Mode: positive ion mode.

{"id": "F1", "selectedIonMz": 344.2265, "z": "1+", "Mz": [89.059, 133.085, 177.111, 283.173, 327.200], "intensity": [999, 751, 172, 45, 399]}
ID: heptaethylene glycol, OCCOCCOCCOCCOCCOCCOCCO; C14H30O8, [M+NH4]+. No standard was run. Likely class: Organooxygen compounds. Confidence 0.96. Eluted at 3.1 min.
Peak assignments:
  327.200: C14H31O8+
  283.173: C12H27O7+ (*OCCOCCOCCOCCOCCOCCO)
  177.111: C8H17O4+ (*CCOCCOCCOCCO)
  133.085: C6H13O3+ (*CCOCCOCCO)
  89.059: C4H9O2+ (*CCOCCO)
Possible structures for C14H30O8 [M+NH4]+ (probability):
  heptaethylene glycol, OCCOCCOCCOCCOCCOCCOCCO: 0.96
  not listed: 0.04

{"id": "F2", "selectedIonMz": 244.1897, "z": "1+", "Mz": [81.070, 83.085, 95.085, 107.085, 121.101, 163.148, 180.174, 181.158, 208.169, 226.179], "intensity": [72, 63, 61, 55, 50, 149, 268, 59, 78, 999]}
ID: Likely formula C13H25NO3 ([M+H]+, ion C13H26NO3+). Confidence 0.99. Eluted at 7.4 min.
Peak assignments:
  226.179: C13H24NO2+
  208.169: C13H22NO+
  181.158: C12H21O+
  180.174: C12H22N+
  163.148: C12H19+
  121.101: C9H13+
  107.085: C8H11+
  95.085: C7H11+
  83.085: C6H11+
  81.070: C6H9+
Possible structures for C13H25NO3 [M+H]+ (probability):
  13-amino-13-oxotridecanoic acid, NC(=O)CCCCCCCCCCCC(=O)O (in silico): 0.21
  not listed: 0.79

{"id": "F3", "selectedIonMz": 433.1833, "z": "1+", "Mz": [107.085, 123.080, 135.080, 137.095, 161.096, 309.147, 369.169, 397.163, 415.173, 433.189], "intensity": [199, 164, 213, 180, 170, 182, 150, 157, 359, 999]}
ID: No annotation. Eluted at 5.6 min.

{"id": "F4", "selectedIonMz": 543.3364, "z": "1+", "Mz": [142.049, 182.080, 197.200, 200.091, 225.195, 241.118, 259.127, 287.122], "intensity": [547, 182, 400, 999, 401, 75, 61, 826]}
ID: No confident match or formula. Eluted at 6.4 min.

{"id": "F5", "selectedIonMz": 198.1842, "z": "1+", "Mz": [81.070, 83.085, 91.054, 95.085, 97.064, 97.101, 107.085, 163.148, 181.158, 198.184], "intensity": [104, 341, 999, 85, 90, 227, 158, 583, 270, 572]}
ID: The ion is C12H24NO+. Confidence 1.00. Eluted at 6.8 min.
Peak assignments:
  198.184: C12H24NO+ precursor
  181.158: C12H21O+
  163.148: C12H19+
  107.085: C8H11+
  97.101: C7H13+
  97.064: C6H9O+
  95.085: C7H11+
  91.054: C7H7+
  83.085: C6H11+
  81.070: C6H9+

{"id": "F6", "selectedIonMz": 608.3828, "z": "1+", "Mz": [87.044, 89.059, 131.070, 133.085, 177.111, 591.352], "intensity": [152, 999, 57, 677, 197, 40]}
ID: [M+NH4]+ of C26H54O14. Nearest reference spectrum HO-PEG13-OH, OCCOCCOCCOCCOCCOCCOCCOCCOCCOCCOCCOCCOCCO; the fit is partial, so an isomer is as likely. Eluted at 4.5 min.
Peak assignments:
  177.111: C8H17O4+
  133.085: C6H13O3+
  89.059: C4H9O2+
  87.044: C4H7O2+

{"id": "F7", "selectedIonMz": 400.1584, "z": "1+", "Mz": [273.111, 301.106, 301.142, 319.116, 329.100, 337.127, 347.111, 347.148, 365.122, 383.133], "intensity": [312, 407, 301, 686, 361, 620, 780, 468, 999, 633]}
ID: Likely formula C18H22O9 ([M+NH4]+, ion C18H26NO9+). Confidence 0.97. Eluted at 3.2 min.
Peak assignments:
  383.133: C18H23O9+
  365.122: C18H21O8+
  347.111: C18H19O7+
  337.127: C17H21O7+
  329.100: C18H17O6+
  319.116: C17H19O6+
  301.106: C17H17O5+
  273.111: C16H17O4+

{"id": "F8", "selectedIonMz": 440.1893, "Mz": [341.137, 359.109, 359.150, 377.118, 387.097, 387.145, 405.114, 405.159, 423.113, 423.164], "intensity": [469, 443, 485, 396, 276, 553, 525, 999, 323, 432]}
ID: No confident match or formula. Eluted at 3.9 min.

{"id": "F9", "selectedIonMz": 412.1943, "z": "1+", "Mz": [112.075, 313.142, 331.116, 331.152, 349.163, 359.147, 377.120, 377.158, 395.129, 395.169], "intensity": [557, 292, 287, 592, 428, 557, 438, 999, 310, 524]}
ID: The ion is C20H30NO8+. Confidence 1.00. Eluted at 5.1 min.
Peak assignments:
  395.169: C20H27O8+
  377.158: C20H25O7+
  359.147: C20H23O6+
  349.163: C19H25O6+
  331.152: C19H23O5+
  331.116: C18H19O6+
  313.142: C19H21O4+

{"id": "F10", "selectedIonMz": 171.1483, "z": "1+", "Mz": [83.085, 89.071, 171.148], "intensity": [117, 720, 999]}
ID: Likely formula C9H18N2O ([M+H]+, ion C9H19N2O+). Confidence 0.93. Eluted at 5.4 min.
Peak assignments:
  171.148: C9H19N2O+ precursor
  89.071: C3H9N2O+
  83.085: C6H11+
Possible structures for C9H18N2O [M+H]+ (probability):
  2-amino-N-cyclohexylpropanamide, CC(N)C(=O)NC1CCCCC1: 0.08
  2-(methylamino)-N-(1-methylcyclopentyl)acetamide, CNCC(=O)NC1(C)CCCC1: 0.04
  1-Cyclohexyl-3-ethylurea, CCNC(=O)NC1CCCCC1: 0.04
  not listed: 0.84

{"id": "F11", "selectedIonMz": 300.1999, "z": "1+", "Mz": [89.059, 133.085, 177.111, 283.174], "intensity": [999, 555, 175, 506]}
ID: Hexaethylene glycol, OCCOCCOCCOCCOCCOCCO; C12H26O7, [M+NH4]+. No standard was run. Likely class: Organooxygen compounds. Confidence 0.95. Eluted at 2.9 min.
Peak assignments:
  283.174: C12H27O7+
  133.085: C6H13O3+ (*CCOCCOCCO)
  89.059: C4H9O2+ (*CCOCCO)
Possible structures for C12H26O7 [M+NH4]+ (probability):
  Hexaethylene glycol, OCCOCCOCCOCCOCCOCCO: 0.95
  not listed: 0.05

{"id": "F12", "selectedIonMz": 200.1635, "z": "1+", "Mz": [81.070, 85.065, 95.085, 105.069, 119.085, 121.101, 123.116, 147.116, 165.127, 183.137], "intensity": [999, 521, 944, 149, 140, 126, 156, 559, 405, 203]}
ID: The ion is C11H22NO2+. Confidence 0.96. Eluted at 6.3 min.
Peak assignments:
  183.137: C11H19O2+
  165.127: C11H17O+
  147.116: C11H15+
  123.116: C9H15+
  121.101: C9H13+
  119.085: C9H11+
  105.069: C8H9+
  95.085: C7H11+
  85.065: C5H9O+
  81.070: C6H9+

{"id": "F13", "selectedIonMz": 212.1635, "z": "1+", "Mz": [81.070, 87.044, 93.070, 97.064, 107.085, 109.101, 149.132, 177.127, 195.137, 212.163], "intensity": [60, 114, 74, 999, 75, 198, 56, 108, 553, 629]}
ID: The ion is C12H22NO2+. Confidence 0.99. Eluted at 4.4 min.
Peak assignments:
  212.163: C12H22NO2+ precursor
  195.137: C12H19O2+
  177.127: C12H17O+
  149.132: C11H17+
  109.101: C8H13+
  107.085: C8H11+
  97.064: C6H9O+
  93.070: C7H9+
  87.044: C4H7O2+
  81.070: C6H9+

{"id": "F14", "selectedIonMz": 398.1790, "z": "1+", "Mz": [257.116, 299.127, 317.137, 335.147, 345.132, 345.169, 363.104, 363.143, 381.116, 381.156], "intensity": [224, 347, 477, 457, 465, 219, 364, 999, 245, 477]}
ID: Likely formula C19H24O8 ([M+NH4]+, ion C19H28NO8+). Confidence 0.96. Eluted at 4.2 min.
Peak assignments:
  363.143: C19H23O7+
  345.132: C19H21O6+
  335.147: C18H23O6+
  317.137: C18H21O5+
  299.127: C18H19O4+
  257.116: C16H17O3+

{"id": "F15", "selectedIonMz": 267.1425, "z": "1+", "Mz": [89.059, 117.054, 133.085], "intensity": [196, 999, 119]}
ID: The ion is C11H23O7+. Likely class: Carboxylic acids and derivatives. Confidence 1.00. Eluted at 3.3 min.
Peak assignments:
  133.085: C6H13O3+
  117.054: C5H9O3+
  89.059: C4H9O2+

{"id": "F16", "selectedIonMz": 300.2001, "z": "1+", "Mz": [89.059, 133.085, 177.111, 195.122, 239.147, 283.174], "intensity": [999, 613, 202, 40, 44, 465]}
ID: Hexaethylene glycol, OCCOCCOCCOCCOCCOCCO; C12H26O7, [M+NH4]+. No standard was run. Confidence 0.95. Eluted at 2.3 min.
Peak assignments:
  283.174: C12H27O7+
  239.147: C10H23O6+ (*OCCOCCOCCOCCOCCO)
  195.122: C8H19O5+ (*OCCOCCOCCOCCO)
  133.085: C6H13O3+ (*CCOCCOCCO)
  89.059: C4H9O2+ (*CCOCCO)
Possible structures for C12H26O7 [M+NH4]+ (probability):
  Hexaethylene glycol, OCCOCCOCCOCCOCCOCCO: 0.95
  not listed: 0.05

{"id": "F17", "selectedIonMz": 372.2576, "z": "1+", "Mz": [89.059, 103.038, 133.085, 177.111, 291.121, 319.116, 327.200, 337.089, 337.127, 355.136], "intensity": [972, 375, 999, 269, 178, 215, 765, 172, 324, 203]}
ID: Likely formula C16H34O8 ([M+NH4]+, ion C16H38NO8+). Likely class: Organooxygen compounds. Confidence 0.91. Eluted at 3.2 min.
Peak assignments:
  327.200: C14H31O8+
  177.111: C8H17O4+
  133.085: C6H13O3+
  103.038: C4H7O3+
  89.059: C4H9O2+
Possible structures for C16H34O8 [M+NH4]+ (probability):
  CCOCCOCCOCCOCCOCCOCCOCCO: 0.20
  not listed: 0.80

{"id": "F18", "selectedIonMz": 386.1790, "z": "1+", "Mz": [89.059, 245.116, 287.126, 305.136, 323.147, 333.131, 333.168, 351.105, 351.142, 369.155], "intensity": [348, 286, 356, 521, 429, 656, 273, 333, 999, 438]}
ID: Likely formula C18H24O8 ([M+NH4]+, ion C18H28NO8+). Confidence 0.94. Eluted at 4.7 min.
Peak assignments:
  351.142: C18H23O7+
  333.131: C18H21O6+
  323.147: C17H23O6+
  305.136: C17H21O5+
  287.126: C17H19O4+
  245.116: C15H17O3+
  89.059: C4H9O2+

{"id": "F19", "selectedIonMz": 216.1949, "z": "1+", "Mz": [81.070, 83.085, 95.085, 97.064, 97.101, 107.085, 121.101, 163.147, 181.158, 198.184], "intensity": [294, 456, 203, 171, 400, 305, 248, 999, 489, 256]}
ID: The ion is C12H26NO2+. Confidence 1.00. Eluted at 6.8 min.
Peak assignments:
  198.184: C12H24NO+
  181.158: C12H21O+
  163.147: C12H19+
  121.101: C9H13+
  107.085: C8H11+
  97.101: C7H13+
  97.064: C6H9O+
  95.085: C7H11+
  83.085: C6H11+
  81.070: C6H9+

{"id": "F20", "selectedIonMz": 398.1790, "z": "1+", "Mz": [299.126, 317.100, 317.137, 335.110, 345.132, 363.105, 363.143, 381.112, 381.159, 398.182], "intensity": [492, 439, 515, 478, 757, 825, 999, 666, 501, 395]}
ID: Likely formula C19H24O8 ([M+NH4]+, ion C19H28NO8+). Confidence 0.97. Eluted at 3.6 min.
Peak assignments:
  398.182: C19H28NO8+ precursor
  363.143: C19H23O7+
  345.132: C19H21O6+
  335.110: C17H19O7+
  317.137: C18H21O5+
  317.100: C17H17O6+
  299.126: C18H19O4+

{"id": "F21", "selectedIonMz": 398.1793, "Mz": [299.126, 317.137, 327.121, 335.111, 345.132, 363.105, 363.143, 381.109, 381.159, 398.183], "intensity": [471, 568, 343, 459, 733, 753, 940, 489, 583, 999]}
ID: Unknown. Eluted at 3.7 min.

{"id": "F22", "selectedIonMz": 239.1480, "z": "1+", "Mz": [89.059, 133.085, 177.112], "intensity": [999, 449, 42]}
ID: The ion is C10H23O6+. Likely class: Organooxygen compounds. May be an in-source fragment. Confidence 1.00. Eluted at 2.2 min.
Peak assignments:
  177.112: C8H17O4+
  133.085: C6H13O3+
  89.059: C4H9O2+

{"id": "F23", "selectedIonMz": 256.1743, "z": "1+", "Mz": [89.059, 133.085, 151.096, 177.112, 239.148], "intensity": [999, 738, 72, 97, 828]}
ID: pentaethylene glycol, OCCOCCOCCOCCOCCO; C10H22O6, [M+NH4]+. No standard was run. Likely class: Organooxygen compounds. Confidence 0.91. Eluted at 2.5 min.
Peak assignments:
  239.148: C10H23O6+
  177.112: C8H17O4+ (*CCOCCOCCOCCO)
  151.096: C6H15O4+ (*OCCOCCOCCO)
  133.085: C6H13O3+ (*CCOCCOCCO)
  89.059: C4H9O2+ (*CCOCCO)
Possible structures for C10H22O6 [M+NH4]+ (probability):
  pentaethylene glycol, OCCOCCOCCOCCOCCO: 0.91
  not listed: 0.09

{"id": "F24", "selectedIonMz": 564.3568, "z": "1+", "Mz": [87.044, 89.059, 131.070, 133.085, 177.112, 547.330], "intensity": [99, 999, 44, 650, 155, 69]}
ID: Level 2: dodecaethylene glycol | C24H50O13 | [M+NH4]+ | OCCOCCOCCOCCOCCOCCOCCOCCOCCOCCOCCOCCO. Eluted at 4.2 min.
Peak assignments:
  547.330: C24H51O13+
  177.112: C8H17O4+ (*CCOCCOCCOCCO)
  133.085: C6H13O3+ (*CCOCCOCCO)
  131.070: C6H11O3+
  89.059: C4H9O2+ (*CCOCCO)
  87.044: C4H7O2+

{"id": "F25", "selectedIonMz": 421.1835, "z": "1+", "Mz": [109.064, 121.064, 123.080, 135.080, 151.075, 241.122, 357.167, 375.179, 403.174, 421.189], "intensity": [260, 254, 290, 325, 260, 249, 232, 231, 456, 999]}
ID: No confident match or formula. Eluted at 5.7 min.

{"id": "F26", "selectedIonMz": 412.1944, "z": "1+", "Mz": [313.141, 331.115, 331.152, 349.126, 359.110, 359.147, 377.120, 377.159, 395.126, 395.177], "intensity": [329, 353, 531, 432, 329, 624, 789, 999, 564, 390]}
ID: Likely formula C20H26O8 ([M+NH4]+, ion C20H30NO8+). Confidence 0.94. Eluted at 4.6 min.
Peak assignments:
  377.159: C20H25O7+
  359.147: C20H23O6+
  349.126: C18H21O7+
  331.152: C19H23O5+
  331.115: C18H19O6+
  313.141: C19H21O4+

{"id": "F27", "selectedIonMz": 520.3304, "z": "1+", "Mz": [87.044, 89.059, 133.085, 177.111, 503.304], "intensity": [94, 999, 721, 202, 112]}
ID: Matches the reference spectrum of undecaethylene glycol. Formula C22H46O12, ion [M+NH4]+, structure OCCOCCOCCOCCOCCOCCOCCOCCOCCOCCOCCO. Eluted at 4.2 min.
Peak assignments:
  503.304: C22H47O12+
  177.111: C8H17O4+ (*CCOCCOCCOCCO)
  133.085: C6H13O3+ (*CCOCCOCCO)
  89.059: C4H9O2+ (*CCOCCO)
  87.044: C4H7O2+

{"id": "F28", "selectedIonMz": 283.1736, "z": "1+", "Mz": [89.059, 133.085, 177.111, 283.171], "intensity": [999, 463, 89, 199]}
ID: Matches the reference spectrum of Hexaethylene glycol. Formula C12H26O7, ion [M+H]+, structure OCCOCCOCCOCCOCCOCCO. Eluted at 2.8 min.
Peak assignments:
  283.171: C12H27O7+ precursor
  177.111: C8H17O4+ (*CCOCCOCCOCCO)
  133.085: C6H13O3+ (*CCOCCOCCO)
  89.059: C4H9O2+ (*CCOCCO)

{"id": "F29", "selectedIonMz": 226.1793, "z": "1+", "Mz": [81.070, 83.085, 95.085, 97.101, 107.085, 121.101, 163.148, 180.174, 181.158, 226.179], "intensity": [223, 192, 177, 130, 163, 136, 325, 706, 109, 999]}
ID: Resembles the [M+H-H2O]+ spectrum of Brassylic acid (O=C(O)CCCCCCCCCCCC(=O)O, m/z 227.1642); the precursor differs by +HN -O. Ion formula C13H24NO2+. Treat the relationship as a lead only. Eluted at 7.4 min.
Peak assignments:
  226.179: C13H24NO2+ precursor
  181.158: C12H21O+
  180.174: C12H22N+
  163.148: C12H19+
  121.101: C9H13+
  107.085: C8H11+
  97.101: C7H13+
  95.085: C7H11+
  83.085: C6H11+
  81.070: C6H9+

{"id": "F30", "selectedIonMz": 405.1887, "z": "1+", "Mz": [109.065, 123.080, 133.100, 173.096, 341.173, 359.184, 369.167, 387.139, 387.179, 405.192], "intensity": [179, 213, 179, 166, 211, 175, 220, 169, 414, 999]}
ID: Unknown. Eluted at 6.6 min.

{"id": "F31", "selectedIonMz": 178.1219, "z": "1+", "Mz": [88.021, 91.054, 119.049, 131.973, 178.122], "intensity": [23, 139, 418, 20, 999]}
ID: The ion is C11H16NO+. Confidence 1.00. Eluted at 1.1 min.
Peak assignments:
  178.122: C11H16NO+ precursor
  119.049: C8H7O+
  91.054: C7H7+
Possible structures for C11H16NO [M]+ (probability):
  [(E)-2-(4-hydroxyphenyl)ethenyl]-trimethylazanium, C[N+](C)(C)C=Cc1ccc(O)cc1: 0.12
  trimethyl(phenacyl)azanium, C[N+](C)(C)CC(=O)c1ccccc1: 0.10
  trimethyl-(4-methylbenzoyl)azanium, Cc1ccc(C(=O)[N+](C)(C)C)cc1: 0.06
  (2-formylphenyl)methyl-trimethylazanium, C[N+](C)(C)Cc1ccccc1C=O: 0.05
  not listed: 0.67

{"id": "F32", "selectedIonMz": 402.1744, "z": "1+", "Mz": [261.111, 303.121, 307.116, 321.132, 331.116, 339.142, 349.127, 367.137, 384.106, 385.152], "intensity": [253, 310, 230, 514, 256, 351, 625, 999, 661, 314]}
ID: Likely formula C18H24O9 ([M+NH4]+, ion C18H28NO9+). Confidence 0.94. Eluted at 4.3 min.
Peak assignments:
  367.137: C18H23O8+
  349.127: C18H21O7+
  339.142: C17H23O7+
  331.116: C18H19O6+
  321.132: C17H21O6+
  307.116: C16H19O6+
  303.121: C17H19O5+
  261.111: C15H17O4+

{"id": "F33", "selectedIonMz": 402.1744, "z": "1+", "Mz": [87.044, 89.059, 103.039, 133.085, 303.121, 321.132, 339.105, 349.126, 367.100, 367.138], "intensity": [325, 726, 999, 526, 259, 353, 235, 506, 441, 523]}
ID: Ion formula probably C18H28NO9+. Confidence 0.60. Eluted at 3.5 min.
Peak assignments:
  367.138: C18H23O8+
  349.126: C18H21O7+
  339.105: C16H19O8+
  321.132: C17H21O6+
  303.121: C17H19O5+
  133.085: C6H13O3+
  103.039: C4H7O3+
  89.059: C4H9O2+
  87.044: C4H7O2+

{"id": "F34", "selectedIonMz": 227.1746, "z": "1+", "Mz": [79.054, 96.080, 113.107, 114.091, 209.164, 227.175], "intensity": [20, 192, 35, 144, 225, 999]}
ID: The ion is C12H23N2O2+. Confidence 0.99. Eluted at 2.4 min.
Peak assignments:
  227.175: C12H23N2O2+ precursor
  209.164: C12H21N2O+
  114.091: C6H12NO+
  113.107: C6H13N2+
  96.080: C6H10N+
  79.054: C6H7+

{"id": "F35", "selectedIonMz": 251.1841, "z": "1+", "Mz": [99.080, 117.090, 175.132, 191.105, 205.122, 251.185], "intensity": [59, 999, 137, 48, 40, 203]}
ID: Likely formula C12H26O5 ([M+H]+, ion C12H27O5+). Confidence 0.98. Eluted at 4.5 min.
Peak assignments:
  251.185: C12H27O5+ precursor
  175.132: C9H19O3+
  117.090: C6H13O2+
  99.080: C6H11O+

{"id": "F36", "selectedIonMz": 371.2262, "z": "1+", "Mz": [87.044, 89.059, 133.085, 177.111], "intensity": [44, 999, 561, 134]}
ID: Octaethylene glycol, OCCOCCOCCOCCOCCOCCOCCOCCO; C16H34O9, [M+H]+. No standard was run. Confidence 0.92. Eluted at 3.5 min.
Peak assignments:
  177.111: C8H17O4+ (*CCOCCOCCOCCO)
  133.085: C6H13O3+ (*CCOCCOCCO)
  89.059: C4H9O2+ (*CCOCCO)
  87.044: C4H7O2+
Possible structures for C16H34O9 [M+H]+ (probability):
  Octaethylene glycol, OCCOCCOCCOCCOCCOCCOCCOCCO: 0.92
  not listed: 0.08

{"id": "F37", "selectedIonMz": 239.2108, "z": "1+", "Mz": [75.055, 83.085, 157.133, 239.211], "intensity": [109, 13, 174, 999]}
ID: Likely formula C14H26N2O ([M+H]+, ion C14H27N2O+). Confidence 0.96. Eluted at 6.9 min.
Peak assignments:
  239.211: C14H27N2O+ precursor
  157.133: C8H17N2O+
  83.085: C6H11+
  75.055: C2H7N2O+

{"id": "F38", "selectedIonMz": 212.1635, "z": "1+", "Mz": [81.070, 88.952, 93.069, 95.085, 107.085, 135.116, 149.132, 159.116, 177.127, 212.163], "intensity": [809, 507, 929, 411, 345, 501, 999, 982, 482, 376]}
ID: The ion is C12H22NO2+. Confidence 1.00. Eluted at 6.6 min.
Peak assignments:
  212.163: C12H22NO2+ precursor
  177.127: C12H17O+
  159.116: C12H15+
  149.132: C11H17+
  135.116: C10H15+
  107.085: C8H11+
  95.085: C7H11+
  93.069: C7H9+
  81.070: C6H9+

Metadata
Source given for the study: environmental samples
MS platform: Q Exactive
Method: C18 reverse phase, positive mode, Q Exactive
Setting: Amazon rain-forest soil
Extract: solid phase extraction (PPL), methanol
Material: soil dissolved organic matter
Project: Soil DOM
Tags: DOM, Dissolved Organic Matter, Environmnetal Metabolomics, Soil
